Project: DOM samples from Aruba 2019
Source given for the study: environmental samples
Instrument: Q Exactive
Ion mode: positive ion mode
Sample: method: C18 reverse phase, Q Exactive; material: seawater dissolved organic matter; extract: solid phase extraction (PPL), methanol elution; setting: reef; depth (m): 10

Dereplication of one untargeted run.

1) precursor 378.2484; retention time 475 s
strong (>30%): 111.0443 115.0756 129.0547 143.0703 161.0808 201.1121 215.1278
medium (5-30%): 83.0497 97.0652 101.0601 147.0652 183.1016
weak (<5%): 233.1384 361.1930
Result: Likely formula C18H32O7 ([M+NH4]+, ion C18H36NO7+).
Peak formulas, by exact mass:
  83.0497 = C5H7O+
  97.0652 = C6H9O+
  101.0601 = C5H9O2+
  111.0443 = C6H7O2+
  115.0756 = C6H11O2+
  129.0547 = C6H9O3+
  143.0703 = C7H11O3+
  147.0652 = C6H11O4+
  161.0808 = C7H13O4+
  183.1016 = C10H15O3+
  201.1121 = C10H17O4+
  215.1278 = C11H19O4+

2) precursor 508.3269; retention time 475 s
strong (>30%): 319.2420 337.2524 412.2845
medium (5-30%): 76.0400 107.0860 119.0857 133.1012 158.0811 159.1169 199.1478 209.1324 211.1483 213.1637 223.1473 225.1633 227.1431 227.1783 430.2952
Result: Likely formula C28H45NO7 ([M+H]+, ion C28H46NO7+). Class: Steroids and steroid derivatives.
Peak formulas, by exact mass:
  76.0400 = C2H6NO2+
  107.0860 = C8H11+
  119.0857 = C9H11+
  133.1012 = C10H13+
  158.0811 = C7H12NO3+
  159.1169 = C12H15+
  199.1478 = C15H19+
  209.1324 = C16H17+
  211.1483 = C16H19+
  213.1637 = C16H21+
  225.1633 = C17H21+
  227.1431 = C16H19O+
  412.2845 = C26H38NO3+ (C2H8O4 lost)
  430.2952 = C26H40NO4+ (C2H6O3 lost)

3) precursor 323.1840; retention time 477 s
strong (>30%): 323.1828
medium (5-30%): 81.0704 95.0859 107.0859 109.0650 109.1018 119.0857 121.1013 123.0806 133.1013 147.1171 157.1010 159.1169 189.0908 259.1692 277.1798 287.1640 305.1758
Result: Unknown.

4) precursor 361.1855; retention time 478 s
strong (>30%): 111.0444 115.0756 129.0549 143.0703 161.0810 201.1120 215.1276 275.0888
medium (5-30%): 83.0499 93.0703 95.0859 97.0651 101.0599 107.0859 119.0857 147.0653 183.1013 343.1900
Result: Likely formula C17H28O8 ([M+H]+, ion C17H29O8+).
Peak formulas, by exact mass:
  83.0499 = C5H7O+
  93.0703 = C7H9+
  95.0859 = C7H11+
  97.0651 = C6H9O+
  101.0599 = C5H9O2+
  107.0859 = C8H11+
  111.0444 = C6H7O2+
  115.0756 = C6H11O2+
  119.0857 = C9H11+
  129.0549 = C6H9O3+
  143.0703 = C7H11O3+
  147.0653 = C6H11O4+
  161.0810 = C7H13O4+
  183.1013 = C10H15O3+
  201.1120 = C10H17O4+
  215.1276 = C11H19O4+

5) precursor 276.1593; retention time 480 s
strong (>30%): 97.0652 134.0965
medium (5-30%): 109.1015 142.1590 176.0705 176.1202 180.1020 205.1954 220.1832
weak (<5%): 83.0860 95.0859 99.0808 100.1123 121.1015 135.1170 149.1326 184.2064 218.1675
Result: Likely formula C16H21NO3 ([M+H]+, ion C16H22NO3+). Class: Carboxylic acids and derivatives.
Peak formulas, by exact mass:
  97.0652 = C6H9O+
  99.0808 = C6H11O+
  109.1015 = C8H13+
  134.0965 = C9H12N+
  176.0705 = C10H10NO2+
  180.1020 = C10H14NO2+ (C6H8O lost)
